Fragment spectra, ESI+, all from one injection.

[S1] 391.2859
145.101 (565, C11H13+), 149.132 (212, C11H17+), 199.148 (249, C15H19+ (loss of C9H20O4)), 201.163 (188, C15H21+ (loss of C9H18O4)), 213.164 (176, C16H21+ (loss of C8H18O4)), 215.179 (231, C16H23+ (loss of C8H16O4)), 309.258 (999, C23H33+ (loss of CH6O4)), 310.261 (234), 337.252 (245, C24H33O+ (loss of 3 H2O)), 355.264 (551, C24H35O2+ (loss of 2 H2O))
ID: [M+H]+ of 12-Ketolithocholic acid (C24H38O4); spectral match. CC(CCC(=O)O)C1CCC2C3CCC4CC(O)CCC4(C)C3CC(=O)C12C. RT = 447 s

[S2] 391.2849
133.101 (272, C10H13+), 145.101 (192, C11H13+), 147.116 (199, C11H15+), 159.117 (592, C12H15+), 161.132 (214, C12H17+), 173.132 (194, C13H17+), 199.147 (201, C15H19+ (loss of C9H20O4)), 337.252 (254, C24H33O+ (loss of 3 H2O)), 355.263 (999, C24H35O2+ (loss of 2 H2O)), 356.266 (271)
ID: Ion formula C24H39O4+; adduct and structure open. RT = 387 s

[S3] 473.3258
133.101 (420, C10H13+), 157.100 (429, C12H13+), 159.116 (999, C12H15+), 161.131 (590, C12H17+), 173.132 (761, C13H17+), 175.147 (366, C13H19+), 199.147 (552, C15H19+), 397.273 (864, C26H37O3+ (loss of C3H8O2)), 437.304 (405, C29H41O3+ (loss of 2 H2O)), 455.315 (759, C29H43O4+ (loss of H2O))
ID: Ion formula C29H45O5+; adduct and structure open. RT = 392 s

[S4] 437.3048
131.086 (543), 133.101 (493, C10H13+), 159.116 (999, C12H15+), 161.131 (856, C12H17+), 173.133 (636, C13H17+), 175.147 (586, C13H19+), 185.131 (725, C14H17+), 187.147 (661, C14H19+), 197.129 (514), 355.261 (489, C24H35O2+ (loss of C5H6O))
ID: Ion formula C29H41O3+; adduct and structure open. RT = 405 s

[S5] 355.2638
133.101 (722, C10H13+), 135.117 (999, C10H15+), 145.101 (693, C11H13+), 147.117 (852, C11H15+), 149.131 (608), 161.132 (640, C12H17+ (loss of C12H18O2)), 199.145 (528), 201.163 (620, C15H21+ (loss of C9H14O2)), 261.184 (556, C17H25O2+ (loss of C7H10)), 309.256 (592, C23H33+ (loss of CH2O2))
ID: Ion formula C24H35O2+; adduct and structure open. Likely class: Steroids and steroid derivatives. Possibly formed in the source. RT = 448 s

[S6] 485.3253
133.100 (646, C10H13+), 145.100 (718, C11H13+), 147.116 (855, C11H15+), 159.115 (873, C12H15+), 161.131 (696), 173.132 (999, C13H17+), 175.148 (994, C13H19+), 185.129 (719), 187.148 (741, C14H19+), 201.162 (991, C15H21+)
ID: Ion formula C30H45O5+; adduct and structure open. RT = 416 s

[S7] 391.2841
133.100 (263, C10H13+), 147.116 (380, C11H15+), 161.132 (347, C12H17+), 199.146 (334, C15H19+ (loss of C9H20O4)), 201.163 (282, C15H21+ (loss of C9H18O4)), 215.178 (377, C16H23+ (loss of C8H16O4)), 309.257 (531, C23H33+ (loss of CH6O4)), 327.267 (596, C23H35O+ (loss of CH2O2 + H2O)), 337.252 (359, C24H33O+ (loss of 3 H2O)), 355.263 (999, C24H35O2+ (loss of 2 H2O))
ID: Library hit: 12-Ketolithocholic acid; C24H38O4; [M+H]+; C12(C)CCC(O)CC1CCC1C2CC(=O)C2(C)C(C(C)CCC(=O)O)CCC12. RT = 427 s

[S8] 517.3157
121.100 (463, C9H13+), 173.132 (577, C13H17+), 175.148 (999, C13H19+), 187.148 (518, C14H19+), 191.143 (446, C13H19O+), 233.151 (416, C15H21O2+), 407.293 (544, C28H39O2+ (loss of C2H6O5)), 425.304 (413), 435.288 (645, C29H39O3+ (loss of CH6O4)), 453.298 (681, C29H41O4+ (loss of CH2O2 + H2O))
ID: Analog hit: ilexgeninA | CC1CCC2(C(=O)O)CCC3(C)C(=CCC4C5(C)CCC(O)C(C)(C(=O)O)C5CCC43C)C2C1(C)O | [M+H]+ | delta +13.9793 | +O -H2. So [M+H]+ of C30H44O7. The formula is firmer than the structure. RT = 411 s

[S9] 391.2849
133.101 (191, C10H13+), 135.116 (161, C10H15+), 145.101 (179, C11H13+), 147.117 (181, C11H15+), 159.117 (568, C12H15+), 161.132 (177, C12H17+), 337.252 (232, C24H33O+ (loss of 3 H2O)), 355.263 (999, C24H35O2+ (loss of 2 H2O)), 356.265 (233), 373.272 (176, C24H37O3+ (loss of H2O))
ID: Ion formula C24H39O4+; adduct and structure open. Likely class: Steroids and steroid derivatives. RT = 386 s

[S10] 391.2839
133.101 (300, C10H13+), 147.117 (466, C11H15+), 159.116 (678, C12H15+), 161.132 (474, C12H17+), 199.148 (252, C15H19+ (loss of C9H20O4)), 213.165 (263), 309.257 (245, C23H33+ (loss of CH6O4)), 337.253 (242, C24H33O+ (loss of 3 H2O)), 355.263 (999, C24H35O2+ (loss of 2 H2O)), 356.268 (294)
ID: Ion formula C24H39O4+; adduct and structure open. RT = 432 s

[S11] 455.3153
145.100 (372, C11H13+), 159.116 (999, C12H15+), 161.131 (372, C12H17+), 163.148 (311, C12H19+), 173.132 (419, C13H17+), 175.148 (377, C13H19+), 185.132 (421, C14H17+), 187.147 (428, C14H19+), 201.164 (304, C15H21+), 203.143 (266, C14H19O+)
ID: Ion formula C29H43O4+; adduct and structure open. RT = 405 s

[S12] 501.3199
149.095 (754, C10H13O+), 159.117 (999, C12H15+), 161.133 (567, C12H17+), 175.147 (892, C13H19+), 185.131 (783, C14H17+), 187.147 (717, C14H19+), 231.137 (608, C15H19O2+), 419.293 (538, C29H39O2+ (loss of CH6O4)), 437.305 (679, C29H41O3+ (loss of CH2O2 + H2O)), 483.309 (675, C30H43O5+ (loss of H2O))
ID: Ion formula C30H45O6+; adduct and structure open. RT = 442 s

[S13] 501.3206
149.095 (557, C10H13O+), 159.116 (999, C12H15+), 173.132 (584, C13H17+), 175.147 (734, C13H19+), 185.133 (786, C14H17+), 187.147 (437, C14H19+), 199.147 (482, C15H19+), 231.137 (603, C15H19O2+), 233.153 (514, C15H21O2+), 437.304 (607, C29H41O3+ (loss of CH2O2 + H2O))
ID: Ion formula C30H45O6+; adduct and structure open. RT = 443 s

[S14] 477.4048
168.138 (48, C10H18NO+), 215.176 (63), 321.248 (61), 424.358 (68, C29H46NO+ (loss of 2 H2O + NH3)), 441.383 (999, C29H49N2O+ (loss of 2 H2O)), 442.386 (272), 443.389 (68), 459.394 (696, C29H51N2O2+ (loss of H2O)), 460.398 (197), 477.404 (736, C29H53N2O3+ (precursor))
ID: C29H53N2O3+; most likely C29H52N2O3 as [M+H]+. No structure assigned. RT = 386 s.
Chance of each structure for C29H52N2O3 [M+H]+: CC(CCC(=O)NCCCCCN)C1CCC2C3CCC4CC(O)CCC4(C)C3CC(O)C12C (in silico) (0.11); not listed (0.89)

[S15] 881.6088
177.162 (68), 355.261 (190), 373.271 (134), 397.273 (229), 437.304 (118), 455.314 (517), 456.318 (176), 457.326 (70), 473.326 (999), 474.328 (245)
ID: Unknown. RT = 392 s

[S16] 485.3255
145.100 (518, C11H13+), 159.116 (693, C12H15+), 161.131 (711, C12H17+), 173.132 (999, C13H17+), 187.148 (611, C14H19+), 201.163 (694, C15H21+), 215.178 (427, C16H23+), 219.136 (559), 439.366 (646), 439.869 (513)
ID: Ion formula C30H45O5+; adduct and structure open. RT = 393 s

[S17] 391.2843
145.101 (288, C11H13+), 147.116 (295, C11H15+), 161.131 (325, C12H17+), 199.147 (256, C15H19+ (loss of C9H20O4)), 201.163 (268, C15H21+ (loss of C9H18O4)), 215.179 (999, C16H23+ (loss of C8H16O4)), 309.256 (306, C23H33+ (loss of CH6O4)), 327.268 (772, C23H35O+ (loss of CH2O2 + H2O)), 337.254 (241), 355.261 (701, C24H35O2+ (loss of 2 H2O))
ID: Level 2: 12-Ketolithocholic acid | C24H38O4 | [M+H]+ | CC(CCC(=O)O)C1CCC2C3CCC4CC(O)CCC4(C)C3CC(=O)C12C. RT = 418 s

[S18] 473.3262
149.096 (999, C10H13O+), 159.117 (604, C12H15+), 161.131 (635, C12H17+), 175.148 (620, C13H19+), 185.132 (864, C14H17+), 187.148 (684, C14H19+), 205.158 (814, C14H21O+), 233.153 (606, C15H21O2+), 409.310 (941, C28H41O2+ (loss of CH2O2 + H2O)), 437.300 (556)
ID: C29H45O5+; most likely C29H44O5 as [M+H]+. No structure assigned. RT = 431 s

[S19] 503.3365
145.100 (999, C11H13+), 147.116 (663, C11H15+), 159.116 (940, C12H15+), 161.131 (738, C12H17+), 173.132 (992, C13H17+), 175.147 (861, C13H19+), 185.132 (950, C14H17+), 187.148 (964, C14H19+), 189.162 (747), 221.153 (848, C14H21O2+)
ID: Tentative: ilexgeninA (C30H46O6, [M+H]+), CC1CCC2(C(=O)O)CCC3(C)C(=CCC4C5(C)CCC(O)C(C)(C(=O)O)C5CCC43C)C2C1(C)O, or a close isomer. RT = 382 s

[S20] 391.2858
145.101 (607, C11H13+), 149.132 (216, C11H17+), 199.148 (258, C15H19+ (loss of C9H20O4)), 201.163 (159, C15H21+ (loss of C9H18O4)), 213.164 (148, C16H21+ (loss of C8H18O4)), 215.179 (174, C16H23+ (loss of C8H16O4)), 309.258 (999), 310.261 (221), 337.252 (211, C24H33O+ (loss of 3 H2O)), 355.263 (512, C24H35O2+ (loss of 2 H2O))
ID: Neutral formula C24H38O4 ([M+H]+); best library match 12-Ketolithocholic acid, SMILES CC(CCC(=O)O)C1CCC2C3CCC4CC(O)CCC4(C)C3CC(=O)C12C. RT = 446 s

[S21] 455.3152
133.100 (737, C10H13+), 145.100 (668, C11H13+), 159.116 (999, C12H15+), 173.132 (766, C13H17+), 175.147 (828, C13H19+), 185.131 (787, C14H17+), 187.146 (837, C14H19+), 189.163 (595, C14H21+), 201.163 (602, C15H21+), 437.303 (709, C29H41O3+ (loss of H2O))
ID: Ion formula C29H43O4+; adduct and structure open. RT = 441 s

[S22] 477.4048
215.177 (62, C16H23+), 321.253 (43, C19H33N2O2+ (loss of C10H20O)), 339.268 (40), 424.356 (69, C29H46NO+ (loss of 2 H2O + NH3)), 441.383 (999, C29H49N2O+ (loss of 2 H2O)), 442.386 (290), 443.390 (58), 459.394 (668, C29H51N2O2+ (loss of H2O)), 460.397 (198), 477.404 (732, C29H53N2O3+ (precursor))
ID: C29H53N2O3+; most likely C29H52N2O3 as [M+H]+. No structure assigned. Likely class: Steroids and steroid derivatives. RT = 384 s.
Chance of each structure for C29H52N2O3 [M+H]+: CC(CCC(=O)NCCCCCN)C1CCC2C3CCC4CC(O)CCC4(C)C3CC(O)C12C (in silico) (0.11); not listed (0.89)

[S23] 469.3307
107.085 (515, C8H11+), 135.116 (510, C10H15+), 145.101 (531, C11H13+), 147.117 (615, C11H15+), 157.100 (540, C12H13+), 159.116 (999, C12H15+), 161.132 (524, C12H17+), 173.131 (738, C13H17+), 189.163 (518, C14H21+), 275.166 (568)
ID: Ion formula C30H45O4+; adduct and structure open. RT = 445 s

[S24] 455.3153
133.101 (272, C10H13+), 145.100 (289, C11H13+), 147.116 (298, C11H15+), 159.116 (999, C12H15+), 173.132 (323, C13H17+), 175.147 (430, C13H19+), 185.133 (357, C14H17+), 187.147 (436, C14H19+), 203.143 (346, C14H19O+), 437.305 (294, C29H41O3+ (loss of H2O))
ID: Ion formula C29H43O4+; adduct and structure open. RT = 403 s

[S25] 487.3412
133.100 (787, C10H13+), 145.101 (872, C11H13+), 147.116 (999, C11H15+), 159.115 (664, C12H15+), 161.132 (986, C12H17+), 173.132 (942, C13H17+), 175.148 (797, C13H19+), 185.132 (844, C14H17+), 187.149 (721), 199.147 (701, C15H19+)
ID: C30H47O5+; most likely C30H46O5 as [M+H]+. No structure assigned. RT = 400 s.
Chance of each structure for C30H46O5 [M+H]+: Quillaic acid, CC1(C)CCC2(C(=O)O)C(O)CC3(C)C(=CCC4C5(C)CCC(O)C(C)(C=O)C5CCC43C)C2C1 (0.48); actinidic acid, C=C1CCC2(C(=O)O)CCC3(C)C(=CCC4C5(C)CC(O)C(O)C(C)(CO)C5CCC43C)C2C1C (0.12); not listed (0.40)

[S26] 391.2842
147.116 (494, C11H15+), 161.132 (330, C12H17+), 199.148 (344, C15H19+ (loss of C9H20O4)), 201.164 (325, C15H21+ (loss of C9H18O4)), 213.163 (356, C16H21+ (loss of C8H18O4)), 215.178 (582, C16H23+ (loss of C8H16O4)), 309.257 (614, C23H33+ (loss of CH6O4)), 327.267 (754, C23H35O+ (loss of CH2O2 + H2O)), 337.251 (452, C24H33O+ (loss of 3 H2O)), 355.262 (999, C24H35O2+ (loss of 2 H2O))
ID: 12-Ketolithocholic acid, C24H38O4, [M+H]+, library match (level 2). SMILES O=C1CC2C(CCC3CC(O)CCC32C)C2CCC(C(C)CCC(=O)O)C12C. RT = 426 s

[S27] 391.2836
133.100 (202, C10H13+), 145.100 (250, C11H13+), 147.116 (324, C11H15+), 159.117 (623, C12H15+), 161.132 (231, C12H17+), 185.131 (211, C14H17+), 337.253 (210, C24H33O+ (loss of 3 H2O)), 353.245 (211), 355.262 (999, C24H35O2+ (loss of 2 H2O)), 356.263 (208)
ID: C24H39O4+; most likely C24H38O4 as [M+H]+. No structure assigned. RT = 395 s.
Chance of each structure: CC(CCC(=O)O)C1CCC2C3CC(=O)C4CC(O)CCC4(C)C3CCC12C as [M+H]+ (0.16); 3beta,7beta-Dihydroxychol-5-en-24-oic Acid, CC(CCC(=O)O)C1CCC2C3C(O)C=C4CC(O)CCC4(C)C3CCC12C as [M+H]+ (0.06); Muricholic acid, CC(CCC(=O)O)C1CCC2C3C(O)C(O)C4CC(O)CCC4(C)C3CCC12C as [M+H-H2O]+ (0.04); 12alpha-hydroxy-3-oxo-5beta-cholan-24-oate, CC(CCC(=O)O)C1CCC2C3CCC4CC(=O)CCC4(C)C3CC(O)C12C as [M+H]+ (0.04); not listed (0.70)

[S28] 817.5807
337.252 (45, C24H33O+), 355.263 (999, C24H35O2+), 356.266 (278), 357.268 (46), 373.274 (869, C24H37O3+), 374.277 (214), 375.281 (34), 391.283 (33)
ID: Ion formula C48H81O10+; adduct and structure open. Likely class: Steroids and steroid derivatives. RT = 408 s.
Chance of each structure for C24H40O5 [2M+H]+: cholic acid, CC(CCC(=O)O)C1CCC2C3C(O)CC4CC(O)CCC4(C)C3CC(O)C12C (0.30); not listed (0.70)

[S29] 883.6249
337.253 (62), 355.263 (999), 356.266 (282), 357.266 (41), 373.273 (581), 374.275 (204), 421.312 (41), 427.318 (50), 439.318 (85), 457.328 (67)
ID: No annotation. RT = 411 s

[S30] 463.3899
321.255 (65), 339.267 (70), 410.342 (412, C28H44NO+ (loss of 2 H2O + NH3)), 411.343 (148), 427.369 (999, C28H47N2O+ (loss of 2 H2O)), 428.366 (335), 429.363 (74), 445.378 (959, C28H49N2O2+ (loss of H2O)), 446.380 (278), 463.389 (739, C28H51N2O3+ (precursor))
ID: C28H51N2O3+; most likely C28H50N2O3 as [M+H]+. No structure assigned. RT = 379 s

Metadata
Species: Mus musculus
Mass spectrometer: maXis
Preparation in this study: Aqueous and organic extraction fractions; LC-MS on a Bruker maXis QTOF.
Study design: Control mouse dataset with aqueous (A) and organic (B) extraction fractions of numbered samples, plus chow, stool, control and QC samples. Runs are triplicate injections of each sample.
Extract: aqueous
Data set: Mouse dataset
Tags: Mouse
